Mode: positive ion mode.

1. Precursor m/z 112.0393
strong (>30%): 68.0496 [C4H6N+] 112.0394 [C5H6NO2+ precursor]
medium (5-30%): 67.0544 69.0336 [C4H5O+] 94.0288 [C5H4NO+]
weak (<5%): 69.0529 70.0288 [C3H4NO+] 70.0652 71.0492 84.0444 84.0808 95.0127 95.0491 96.0081
Assignment: C5H6NO2+; most likely C5H5NO2 as [M+H]+. No structure assigned. Elutes at 34 s.
Ranked candidates for C5H5NO2 [M+H]+: OC(O)=C1C=CN=C1 (in silico), p=0.07; Pyrrole-2-carboxylic acid, O=C(O)c1ccc[nH]1, p=0.05; 6-methylidene-3H-1,3-oxazin-2-one, C=C1C=CNC(=O)O1, p=0.03; 2H-oxazepin-7-one, O=C1C=CC=CNO1, p=0.03; something else, p=0.82

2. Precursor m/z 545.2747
strong (>30%): 85.0649 [C5H9O+] 405.2426 [C27H33O3+] 423.2532 [C27H35O4+] 545.2730 [C30H41O9+ precursor]
medium (5-30%): 113.0598 [C6H9O2+] 123.0805 [C8H11O+] 281.1541 [C19H21O2+] 309.1848 [C21H25O2+] 311.2009 [C21H27O2+] 335.2004 [C23H27O2+] 387.2319 [C27H31O2+] 424.2564 509.2529 [C30H37O7+] 527.2640 [C30H39O8+]
Assignment: Ion formula C30H41O9+; adduct and structure open. Elutes at 273 s.

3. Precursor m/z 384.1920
strong (>30%): 146.0601 [C9H8NO+] 188.0707 [C11H10NO2+] 229.0974 [C13H13N2O2+] 343.1517 [C18H21N3O4+•] 384.1906 [C21H26N3O4+ precursor]
medium (5-30%): 81.0700 [C6H9+] 95.0856 [C7H11+] 159.0917 [C10H11N2+] 183.0916 [C12H11N2+] 197.1292 [C10H17N2O2+] 213.1638 [C16H21+] 245.1519 [C14H19N3O+•] 255.1343 [C12H19N2O4+] 311.1745 [C19H23N2O2+]
Assignment: C21H26N3O4+; most likely C21H25N3O4 as [M+H]+. No structure assigned. Elutes at 264 s.

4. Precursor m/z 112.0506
strong (>30%): 112.0506 [C4H6N3O+ precursor]
medium (5-30%): 69.0336 70.0288 [C3H4NO+] 95.0240 [C4H3N2O+] 96.0080
weak (<5%): 55.0545 56.0498 [C3H6N+] 67.0544 68.0496 69.0448 [C3H5N2+] 70.0652 83.0493 83.0604 94.0400 [C4H4N3+]
Assignment: C4H6N3O+; most likely C4H5N3O as [M+H]+. No structure assigned. Likely class: Diazines. Elutes at 17 s.
Ranked candidates for C4H5N3O [M+H]+: Isocytosine, Nc1nc(=O)cc[nH]1, p=0.36; Cytosine, N=c1ccnc(O)[nH]1, p=0.13; 1,3-dihydro-1,3,5-triazepin-2-one, O=C1NC=CN=CN1, p=0.07; something else, p=0.44

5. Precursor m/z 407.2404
strong (>30%): 389.2301 [C21H34NaO5+] 407.2417 [C21H36NaO6+ precursor]
medium (5-30%): 390.2335
weak (<5%): 95.0856 109.1014 217.0862 329.0448 371.2195 375.1404
Assignment: C21H36NaO6+; most likely C21H36O6 as [M+Na]+. No structure assigned. Elutes at 209 s.

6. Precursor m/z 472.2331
strong (>30%): 159.1169 [C12H15+] 162.0550 [C9H8NO2+] 164.0706 [C9H10NO2+] 190.0863 [C11H12NO2+] 208.0970 [C11H14NO3+] 340.1907 [C21H26NO3+] 382.2013 [C23H28NO4+]
medium (5-30%): 71.0857 [C5H11+] 121.0648 [C8H9O+] 148.0756 [C9H10NO+] 177.0888 280.1700 [C19H22NO+] 383.2047 410.1961 [C24H28NO5+]
Assignment: Ion formula C26H34NO7+; adduct and structure open. Elutes at 279 s.

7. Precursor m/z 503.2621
strong (>30%): 81.0699 [C6H9+] 83.0856 [C6H11+] 95.0492 [C6H7O+] 109.0648 [C7H9O+] 123.1169 [C9H15+] 461.2903 467.2594 485.2703
medium (5-30%): 97.0648 [C6H9O+] 121.0649 [C8H9O+] 123.0806 [C8H11O+] 159.0805 [C11H11O+] 161.0961 [C11H13O+] 199.1120 [C14H15O+]
Assignment: Ion formula C28H39O8+; adduct and structure open. Elutes at 251 s.

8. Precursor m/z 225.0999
strong (>30%): 184.0970 [C10H13N2Na+•]
medium (5-30%): 125.0598 139.0755 163.0728 167.0704 185.1004 225.0997 [C12H14N2NaO+ precursor]
weak (<5%): 97.0649 157.0861 164.1070 165.0889 166.0863 179.1064
Assignment: Ion formula C12H14N2NaO+; adduct and structure open. Likely class: Indoles and derivatives. Another ion of the same compound would help confirm this. Elutes at 208 s.

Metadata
Source: Alternaria
Mass spectrometer: Q Exactive
Sample: method: C18 reverse phase, positive ESI, Q Exactive; time: 3 weeks; extract: ethyl acetate; material: fungal culture extract
Study: Chemical and Genetic Fungal Diversity
